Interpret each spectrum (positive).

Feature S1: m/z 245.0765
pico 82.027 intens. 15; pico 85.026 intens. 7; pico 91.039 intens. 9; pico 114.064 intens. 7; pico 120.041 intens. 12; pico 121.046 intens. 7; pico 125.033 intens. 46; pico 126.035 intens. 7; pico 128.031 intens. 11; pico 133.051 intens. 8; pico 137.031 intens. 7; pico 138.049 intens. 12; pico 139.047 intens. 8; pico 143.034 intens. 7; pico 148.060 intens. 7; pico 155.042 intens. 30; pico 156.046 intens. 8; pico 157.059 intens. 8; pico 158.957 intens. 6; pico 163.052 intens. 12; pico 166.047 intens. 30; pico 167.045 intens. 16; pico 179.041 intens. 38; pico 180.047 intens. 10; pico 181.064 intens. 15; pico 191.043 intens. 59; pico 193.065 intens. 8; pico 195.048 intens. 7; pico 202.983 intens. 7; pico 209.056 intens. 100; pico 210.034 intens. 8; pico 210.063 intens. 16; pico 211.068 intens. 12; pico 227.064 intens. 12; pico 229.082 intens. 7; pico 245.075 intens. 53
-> Level 3: C9H12N2O6 | [M+H]+ | Pseudouridine or isomer | OCC1OC(c2cnc(O)nc2O)C(O)C1O. It comes off at 17 s.
Fragment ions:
- m/z 82.027 C4H4NO+
- m/z 125.033 C5H5N2O2+
- m/z 166.047 C8H8NO3+
- m/z 167.045 C7H7N2O3+
- m/z 191.043 C9H7N2O3+
- m/z 209.056 C9H9N2O4+
- m/z 227.064 C9H11N2O5+
- m/z 245.075 precursor

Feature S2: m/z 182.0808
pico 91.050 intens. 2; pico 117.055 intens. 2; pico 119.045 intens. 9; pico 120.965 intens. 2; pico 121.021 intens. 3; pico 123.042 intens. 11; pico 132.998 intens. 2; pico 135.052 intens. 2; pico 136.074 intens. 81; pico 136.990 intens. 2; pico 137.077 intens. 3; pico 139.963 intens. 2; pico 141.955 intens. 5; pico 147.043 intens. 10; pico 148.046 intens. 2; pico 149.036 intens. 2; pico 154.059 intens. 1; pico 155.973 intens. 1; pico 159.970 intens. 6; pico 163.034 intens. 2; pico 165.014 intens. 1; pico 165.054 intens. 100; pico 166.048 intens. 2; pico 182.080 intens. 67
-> [M+H]+ of Tyrosine (C9H11NO3); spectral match. NC(Cc1ccc(O)cc1)C(=O)O. Belongs to Carboxylic acids and derivatives. It comes off at 22 s.
Fragment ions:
- m/z 123.042 C7H7O2+
- m/z 136.074 C8H10NO+
- m/z 147.043 C9H7O2+
- m/z 165.054 C9H9O3+
- m/z 182.080 precursor

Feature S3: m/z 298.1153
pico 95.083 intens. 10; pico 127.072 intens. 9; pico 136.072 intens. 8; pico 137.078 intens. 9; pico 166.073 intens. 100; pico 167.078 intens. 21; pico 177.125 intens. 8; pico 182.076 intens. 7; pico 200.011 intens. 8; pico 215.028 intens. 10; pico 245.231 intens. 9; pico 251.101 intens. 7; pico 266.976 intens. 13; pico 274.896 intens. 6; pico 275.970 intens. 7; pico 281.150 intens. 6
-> Ion formula C11H16N5O5+; adduct and structure open. Likely class: Purine nucleosides. Confidence 0.92. It comes off at 42 s.
Fragment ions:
- m/z 182.076 C4H12N3O5+

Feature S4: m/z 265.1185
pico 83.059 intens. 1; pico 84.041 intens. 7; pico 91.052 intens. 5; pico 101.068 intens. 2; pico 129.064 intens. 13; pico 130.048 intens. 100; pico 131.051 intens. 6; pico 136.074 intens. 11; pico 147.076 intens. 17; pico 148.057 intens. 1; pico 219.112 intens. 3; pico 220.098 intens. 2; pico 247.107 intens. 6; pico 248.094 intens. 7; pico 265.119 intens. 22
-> Level 2: Phenylacetylglutamine | C13H16N2O4 | [M+H]+ | NC(=O)CCC(NC(=O)Cc1ccccc1)C(=O)O. It comes off at 131 s.
Fragment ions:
- m/z 91.052 C2H7N2O2+
- m/z 130.048 C5H8NO3+
- m/z 136.074 C8H10NO+
- m/z 147.076 C5H11N2O3+
- m/z 247.107 C13H15N2O3+
- m/z 265.119 precursor

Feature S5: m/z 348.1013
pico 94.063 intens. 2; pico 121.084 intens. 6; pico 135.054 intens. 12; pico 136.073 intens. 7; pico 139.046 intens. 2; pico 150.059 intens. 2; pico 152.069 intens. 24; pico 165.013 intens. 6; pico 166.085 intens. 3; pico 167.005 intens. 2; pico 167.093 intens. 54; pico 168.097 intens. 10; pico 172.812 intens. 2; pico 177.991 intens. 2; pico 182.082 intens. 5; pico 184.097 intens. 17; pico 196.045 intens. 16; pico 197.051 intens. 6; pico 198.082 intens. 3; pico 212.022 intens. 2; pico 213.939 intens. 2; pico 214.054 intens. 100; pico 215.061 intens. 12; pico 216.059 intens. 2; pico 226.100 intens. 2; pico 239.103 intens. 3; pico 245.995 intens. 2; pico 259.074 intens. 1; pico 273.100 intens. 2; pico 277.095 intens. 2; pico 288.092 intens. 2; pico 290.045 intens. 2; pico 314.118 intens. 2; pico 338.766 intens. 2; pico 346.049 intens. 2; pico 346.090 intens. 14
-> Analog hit: 5-hydroxyomeprazole | COc1ccc2[nH]c(S(=O)Cc3ncc(CO)c(OC)c3C)nc2c1 | [M+H]+ | delta -14.0157 | -CH2. Formula C16H17N3O4S, [M+H]+. Likely change: one CH2 fewer (demethylated form or lower homolog). The scaffold is a hypothesis. It comes off at 133 s.
Fragment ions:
- m/z 135.054 C7H7N2O+
- m/z 150.059 C5H12NO2S+
- m/z 152.069 C8H10NO2+
- m/z 166.085 C9H12NO2+
- m/z 182.082 C9H12NO3+
- m/z 184.097 C9H14NO3+
- m/z 214.054 C9H12NO3S+

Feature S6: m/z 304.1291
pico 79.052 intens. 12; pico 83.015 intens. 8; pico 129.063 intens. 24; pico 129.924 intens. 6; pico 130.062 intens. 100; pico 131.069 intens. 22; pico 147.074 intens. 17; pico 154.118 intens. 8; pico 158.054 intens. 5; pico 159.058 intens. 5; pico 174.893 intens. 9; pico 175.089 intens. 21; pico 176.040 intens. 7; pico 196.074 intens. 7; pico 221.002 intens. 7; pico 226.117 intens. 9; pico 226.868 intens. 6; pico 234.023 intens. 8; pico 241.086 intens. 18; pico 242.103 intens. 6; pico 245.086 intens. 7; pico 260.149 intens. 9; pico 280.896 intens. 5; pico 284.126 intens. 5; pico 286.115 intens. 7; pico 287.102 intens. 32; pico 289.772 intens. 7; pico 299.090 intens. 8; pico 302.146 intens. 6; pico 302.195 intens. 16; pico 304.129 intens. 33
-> Ion C15H18N3O4+, likely [M+H]+ of C15H17N3O4; structure open. Likely class: Carboxylic acids and derivatives. Confidence 0.96. It comes off at 142 s.
Chance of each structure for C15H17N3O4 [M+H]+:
- indol-3-ylacetylglutamine, NC(=O)CCC(NC(=O)Cc1c[nH]c2ccccc12)C(=O)O, p=0.39
- NC(=O)CCC(NC(=O)Cc1cc2ccccc2[nH]1)C(=O)O, p=0.04
- other, p=0.57
Fragment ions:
- m/z 79.052 C6H7+
- m/z 131.069 C6H11O3+
- m/z 147.074 C5H11N2O3+
- m/z 158.054 C5H8N3O3+
- m/z 196.074 C13H10NO+
- m/z 286.115 C15H16N3O3+
- m/z 287.102 C15H15N2O4+
- m/z 304.129 precursor

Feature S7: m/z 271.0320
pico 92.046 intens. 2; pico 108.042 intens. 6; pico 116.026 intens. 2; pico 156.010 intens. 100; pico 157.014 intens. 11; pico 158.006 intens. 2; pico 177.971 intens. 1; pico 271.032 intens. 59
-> [M+H]+, C9H10N4O2S2, S(=O)(=O)(Nc1nnc(C)s1)c1ccc(N)cc1, sulfamethizole [level 2]. It comes off at 146 s.
Fragment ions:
- m/z 116.026 C3H6N3S+
- m/z 156.010 C6H6NO2S+
- m/z 271.032 precursor

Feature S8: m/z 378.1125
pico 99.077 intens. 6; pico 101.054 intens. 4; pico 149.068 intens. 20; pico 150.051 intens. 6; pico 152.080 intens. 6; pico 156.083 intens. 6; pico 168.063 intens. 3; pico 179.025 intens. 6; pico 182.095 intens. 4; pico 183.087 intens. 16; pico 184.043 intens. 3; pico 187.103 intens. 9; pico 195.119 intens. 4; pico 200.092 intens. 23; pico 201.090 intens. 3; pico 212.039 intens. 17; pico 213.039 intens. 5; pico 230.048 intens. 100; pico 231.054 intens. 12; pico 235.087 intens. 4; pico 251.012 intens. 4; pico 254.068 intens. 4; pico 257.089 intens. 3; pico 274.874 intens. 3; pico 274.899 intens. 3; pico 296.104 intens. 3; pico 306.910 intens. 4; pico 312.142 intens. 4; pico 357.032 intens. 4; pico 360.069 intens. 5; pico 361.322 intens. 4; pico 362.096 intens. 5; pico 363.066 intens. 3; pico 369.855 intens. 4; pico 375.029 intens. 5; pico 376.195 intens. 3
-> Ion C17H20N3O5S+, likely [M+H]+ of C17H19N3O5S; structure open. Likely class: Benzimidazoles. Confidence 0.79. It comes off at 149 s.
Fragment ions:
- m/z 150.051 C3H8N3O4+
- m/z 152.080 C7H10N3O+
- m/z 156.083 C8H14NS+
- m/z 179.025 C8H7N2OS+
- m/z 200.092 C9H14NO4+
- m/z 230.048 C9H12NO4S+

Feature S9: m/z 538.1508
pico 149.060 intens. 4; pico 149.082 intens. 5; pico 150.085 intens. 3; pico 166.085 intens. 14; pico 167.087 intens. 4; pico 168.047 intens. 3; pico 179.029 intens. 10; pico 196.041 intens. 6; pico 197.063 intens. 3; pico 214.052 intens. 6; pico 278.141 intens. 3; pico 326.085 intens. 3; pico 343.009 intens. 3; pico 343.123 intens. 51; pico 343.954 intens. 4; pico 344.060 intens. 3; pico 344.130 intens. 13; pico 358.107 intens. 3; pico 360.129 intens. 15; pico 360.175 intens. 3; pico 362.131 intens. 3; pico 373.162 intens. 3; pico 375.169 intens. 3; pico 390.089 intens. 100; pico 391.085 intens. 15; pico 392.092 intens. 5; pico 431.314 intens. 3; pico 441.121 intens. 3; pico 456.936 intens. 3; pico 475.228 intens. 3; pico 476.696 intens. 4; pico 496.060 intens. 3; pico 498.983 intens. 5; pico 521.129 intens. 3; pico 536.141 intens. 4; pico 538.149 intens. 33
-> C23H27N3O10S, [M+H]+: O=C(O)C1OC(OCc2cnc(CS(=O)c3nc4cc(OC)ccc4[nH]3)c(C)c2OC)C(O)C(O)C1O or an isomer (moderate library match). It comes off at 150 s.
Fragment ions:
- m/z 166.085 C9H12NO2+
- m/z 179.029 C4H7N2O6+
- m/z 196.041 C9H10NO2S+
- m/z 214.052 C9H12NO3S+
- m/z 343.123 C22H19N2S+
- m/z 538.149 precursor

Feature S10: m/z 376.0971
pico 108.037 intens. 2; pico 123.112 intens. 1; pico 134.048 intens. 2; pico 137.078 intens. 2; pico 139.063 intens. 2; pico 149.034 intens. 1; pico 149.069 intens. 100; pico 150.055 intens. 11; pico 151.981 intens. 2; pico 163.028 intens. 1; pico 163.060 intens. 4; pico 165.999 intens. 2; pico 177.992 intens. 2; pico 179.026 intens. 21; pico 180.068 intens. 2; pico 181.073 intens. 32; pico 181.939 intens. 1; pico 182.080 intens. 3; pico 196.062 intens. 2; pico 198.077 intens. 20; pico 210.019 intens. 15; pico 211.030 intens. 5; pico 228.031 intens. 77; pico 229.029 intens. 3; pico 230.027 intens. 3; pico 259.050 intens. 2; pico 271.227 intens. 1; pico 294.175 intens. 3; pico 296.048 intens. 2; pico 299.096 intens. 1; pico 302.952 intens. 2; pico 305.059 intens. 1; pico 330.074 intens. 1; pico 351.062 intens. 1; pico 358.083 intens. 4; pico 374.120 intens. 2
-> [M+H]+ of C17H17N3O5S; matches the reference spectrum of COc1ccc2[nH]c(S(=O)Cc3ncc(C(=O)O)c(OC)c3C)nc2c1. It comes off at 154 s.
Fragment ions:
- m/z 149.069 C8H9N2O+
- m/z 150.055 C8H8NO2+
- m/z 163.060 C6H11O5+
- m/z 179.026 C8H7N2OS+
- m/z 182.080 C9H12NO3+
- m/z 228.031 C9H10NO4S+
- m/z 230.027 C12H8NO2S+
- m/z 358.083 C17H16N3O4S+

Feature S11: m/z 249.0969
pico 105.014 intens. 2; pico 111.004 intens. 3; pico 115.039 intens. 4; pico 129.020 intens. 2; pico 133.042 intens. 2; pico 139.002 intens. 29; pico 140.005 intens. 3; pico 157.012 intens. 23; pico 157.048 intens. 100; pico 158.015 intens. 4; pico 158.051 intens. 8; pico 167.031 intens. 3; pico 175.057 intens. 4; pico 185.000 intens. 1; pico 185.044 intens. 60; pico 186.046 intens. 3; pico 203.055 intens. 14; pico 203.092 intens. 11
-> Ion C10H17O7+, likely [M+H]+ of C10H16O7; structure open. Confidence 0.98. It comes off at 155 s.
Chance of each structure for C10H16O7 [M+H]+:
- 5-ethoxy-3-ethoxycarbonyl-3-hydroxy-5-oxopentanoic acid, CCOC(=O)CC(O)(CC(=O)O)C(=O)OCC, p=0.30
- CCOC(=O)CC(O)(CC(=O)OCC)C(=O)O, p=0.29
- 2-ethoxy-2-(2-ethoxy-2-oxoethyl)butanedioic acid, CCOC(=O)CC(CC(=O)O)(OCC)C(=O)O, p=0.05
- other, p=0.36
Fragment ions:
- m/z 157.048 C7H9O4+
- m/z 185.044 C8H9O5+
- m/z 203.055 C8H11O6+
- m/z 203.092 C9H15O5+

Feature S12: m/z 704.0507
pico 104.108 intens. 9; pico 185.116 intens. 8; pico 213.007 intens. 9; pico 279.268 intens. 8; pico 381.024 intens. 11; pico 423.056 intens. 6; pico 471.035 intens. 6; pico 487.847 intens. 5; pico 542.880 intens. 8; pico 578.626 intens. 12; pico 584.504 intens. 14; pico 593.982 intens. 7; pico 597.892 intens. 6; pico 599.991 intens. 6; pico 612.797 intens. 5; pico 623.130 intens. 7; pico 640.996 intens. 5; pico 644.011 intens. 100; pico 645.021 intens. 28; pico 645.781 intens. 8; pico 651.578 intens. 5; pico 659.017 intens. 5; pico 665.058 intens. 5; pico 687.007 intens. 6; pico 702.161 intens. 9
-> Ion C18H21F3N3O23+; neutral C18H20F3N3O23, RDBE 9; structure open. It comes off at 255 s.
Fragment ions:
- m/z 104.108 C5H14NO+
- m/z 640.996 C16H15F2N2O23+

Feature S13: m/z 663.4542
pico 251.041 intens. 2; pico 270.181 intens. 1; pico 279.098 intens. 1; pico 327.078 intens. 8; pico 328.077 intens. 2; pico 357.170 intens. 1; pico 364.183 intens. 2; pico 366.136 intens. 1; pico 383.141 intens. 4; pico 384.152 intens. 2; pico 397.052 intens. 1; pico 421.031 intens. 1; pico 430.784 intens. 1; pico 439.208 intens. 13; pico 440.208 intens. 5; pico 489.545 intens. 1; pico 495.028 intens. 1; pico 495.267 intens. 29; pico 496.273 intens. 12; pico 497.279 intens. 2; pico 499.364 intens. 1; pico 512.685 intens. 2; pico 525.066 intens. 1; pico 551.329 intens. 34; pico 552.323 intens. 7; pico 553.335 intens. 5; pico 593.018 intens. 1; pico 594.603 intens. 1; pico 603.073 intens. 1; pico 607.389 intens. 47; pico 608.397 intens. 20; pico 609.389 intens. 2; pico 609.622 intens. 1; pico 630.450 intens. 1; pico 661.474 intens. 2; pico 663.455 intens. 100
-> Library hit: Tris(2,4-di-tert-butylphenyl)phosphate; C42H63O4P; [M+H]+; CC(C)(C)c1ccc(OP(=O)(Oc2ccc(C(C)(C)C)cc2C(C)(C)C)Oc2ccc(C(C)(C)C)cc2C(C)(C)C)c(C(C)(C)C)c1. It comes off at 379 s.
Fragment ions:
- m/z 383.141 C22H24O4P+
- m/z 495.267 C30H40O4P+
- m/z 551.329 C34H48O4P+
- m/z 607.389 C38H56O4P+
- m/z 663.455 precursor

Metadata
Organism or sample type: Homo sapiens
Instrument: maXis
Sample: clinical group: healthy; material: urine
Data set: DrugMetabolism
